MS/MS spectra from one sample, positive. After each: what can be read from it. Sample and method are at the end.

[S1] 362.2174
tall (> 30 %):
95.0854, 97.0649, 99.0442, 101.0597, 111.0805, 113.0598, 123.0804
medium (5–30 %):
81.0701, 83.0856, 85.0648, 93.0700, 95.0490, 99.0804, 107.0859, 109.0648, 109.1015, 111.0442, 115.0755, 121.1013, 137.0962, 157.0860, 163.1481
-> C17H32NO7+; most likely C17H28O7 as [M+NH4]+. No structure assigned. It comes off at 577 s.
Annotated peaks: m/z 163.1481 C12H19+; m/z 157.0860 C8H13O3+; m/z 137.0962 C9H13O+; m/z 121.1013 C9H13+; m/z 115.0755 C6H11O2+; m/z 113.0598 C6H9O2+; m/z 111.0805 C7H11O+; m/z 111.0442 C6H7O2+; m/z 109.1015 C8H13+; m/z 109.0648 C7H9O+; m/z 107.0859 C8H11+; m/z 101.0597 C5H9O2+; m/z 99.0804 C6H11O+; m/z 99.0442 C5H7O2+; m/z 97.0649 C6H9O+; m/z 95.0854 C7H11+; m/z 95.0490 C6H7O+; m/z 93.0700 C7H9+; m/z 85.0648 C5H9O+; m/z 83.0856 C6H11+; m/z 81.0701 C6H9+

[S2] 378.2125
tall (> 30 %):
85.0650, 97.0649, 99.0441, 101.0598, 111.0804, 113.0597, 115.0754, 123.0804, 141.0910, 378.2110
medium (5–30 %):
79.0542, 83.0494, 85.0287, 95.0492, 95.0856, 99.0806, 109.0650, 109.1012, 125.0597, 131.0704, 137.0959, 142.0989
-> C17H32NO8+; most likely C17H28O8 as [M+NH4]+. No structure assigned. It comes off at 579 s.
Annotated peaks: m/z 378.2110 C17H32NO8+ precursor; m/z 141.0910 C8H13O2+; m/z 137.0959 C9H13O+; m/z 131.0704 C6H11O3+; m/z 125.0597 C7H9O2+; m/z 115.0754 C6H11O2+; m/z 113.0597 C6H9O2+; m/z 111.0804 C7H11O+; m/z 109.1012 C8H13+; m/z 109.0650 C7H9O+; m/z 101.0598 C5H9O2+; m/z 99.0806 C6H11O+; m/z 99.0441 C5H7O2+; m/z 97.0649 C6H9O+; m/z 95.0856 C7H11+; m/z 95.0492 C6H7O+; m/z 85.0650 C5H9O+; m/z 85.0287 C4H5O2+; m/z 83.0494 C5H7O+; m/z 79.0542 C6H7+

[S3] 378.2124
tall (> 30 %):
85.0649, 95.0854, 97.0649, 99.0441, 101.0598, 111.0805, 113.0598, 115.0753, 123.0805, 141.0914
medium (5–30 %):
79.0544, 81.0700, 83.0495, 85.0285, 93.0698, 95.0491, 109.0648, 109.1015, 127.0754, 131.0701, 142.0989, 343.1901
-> The ion is C17H32NO8+. It comes off at 585 s.
Chance of each structure for C17H28O8 [M+NH4]+: C(OCC(COCC1CO1)(COCC1CO1)COCC1CO1)C1CO1 25%; something else 75%
Annotated peaks: m/z 141.0914 C8H13O2+; m/z 131.0701 C6H11O3+; m/z 127.0754 C7H11O2+; m/z 115.0753 C6H11O2+; m/z 113.0598 C6H9O2+; m/z 111.0805 C7H11O+; m/z 109.1015 C8H13+; m/z 109.0648 C7H9O+; m/z 101.0598 C5H9O2+; m/z 99.0441 C5H7O2+; m/z 97.0649 C6H9O+; m/z 95.0854 C7H11+; m/z 95.0491 C6H7O+; m/z 93.0698 C7H9+; m/z 85.0649 C5H9O+; m/z 85.0285 C4H5O2+; m/z 83.0495 C5H7O+; m/z 81.0700 C6H9+; m/z 79.0544 C6H7+

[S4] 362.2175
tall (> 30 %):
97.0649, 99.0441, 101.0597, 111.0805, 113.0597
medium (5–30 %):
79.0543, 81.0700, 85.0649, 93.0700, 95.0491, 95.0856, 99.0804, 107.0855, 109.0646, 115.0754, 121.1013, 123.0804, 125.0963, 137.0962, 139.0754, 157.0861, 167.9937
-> C17H32NO7+; most likely C17H28O7 as [M+NH4]+. No structure assigned. It comes off at 595 s.
Annotated peaks: m/z 157.0861 C8H13O3+; m/z 139.0754 C8H11O2+; m/z 137.0962 C9H13O+; m/z 125.0963 C8H13O+; m/z 121.1013 C9H13+; m/z 115.0754 C6H11O2+; m/z 113.0597 C6H9O2+; m/z 111.0805 C7H11O+; m/z 109.0646 C7H9O+; m/z 107.0855 C8H11+; m/z 101.0597 C5H9O2+; m/z 99.0804 C6H11O+; m/z 99.0441 C5H7O2+; m/z 97.0649 C6H9O+; m/z 95.0856 C7H11+; m/z 95.0491 C6H7O+; m/z 93.0700 C7H9+; m/z 85.0649 C5H9O+; m/z 81.0700 C6H9+; m/z 79.0543 C6H7+

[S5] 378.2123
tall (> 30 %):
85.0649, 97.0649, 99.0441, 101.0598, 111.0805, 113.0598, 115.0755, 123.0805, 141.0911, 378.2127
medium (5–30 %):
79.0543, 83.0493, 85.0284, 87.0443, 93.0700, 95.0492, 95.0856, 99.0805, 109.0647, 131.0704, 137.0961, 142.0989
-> The ion is C17H32NO8+. It comes off at 597 s.
Chance of each structure for C17H28O8 [M+NH4]+: C(OCC(COCC1CO1)(COCC1CO1)COCC1CO1)C1CO1 25%; something else 75%
Annotated peaks: m/z 378.2127 C17H32NO8+ precursor; m/z 141.0911 C8H13O2+; m/z 137.0961 C9H13O+; m/z 131.0704 C6H11O3+; m/z 115.0755 C6H11O2+; m/z 113.0598 C6H9O2+; m/z 111.0805 C7H11O+; m/z 109.0647 C7H9O+; m/z 101.0598 C5H9O2+; m/z 99.0805 C6H11O+; m/z 99.0441 C5H7O2+; m/z 97.0649 C6H9O+; m/z 95.0856 C7H11+; m/z 95.0492 C6H7O+; m/z 93.0700 C7H9+; m/z 87.0443 C4H7O2+; m/z 85.0649 C5H9O+; m/z 85.0284 C4H5O2+; m/z 83.0493 C5H7O+; m/z 79.0543 C6H7+

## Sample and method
Source given for the study: environmental samples
Instrument: Q Exactive
Study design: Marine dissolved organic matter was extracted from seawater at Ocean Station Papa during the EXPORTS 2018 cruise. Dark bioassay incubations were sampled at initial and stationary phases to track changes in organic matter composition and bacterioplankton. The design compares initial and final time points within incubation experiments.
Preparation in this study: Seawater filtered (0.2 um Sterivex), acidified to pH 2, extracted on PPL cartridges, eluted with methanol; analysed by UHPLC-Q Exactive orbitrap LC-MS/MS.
Run details: extract: PPL solid-phase extraction, methanol eluate; setting: dark incubation experiment; material: seawater dissolved organic matter extract
Project: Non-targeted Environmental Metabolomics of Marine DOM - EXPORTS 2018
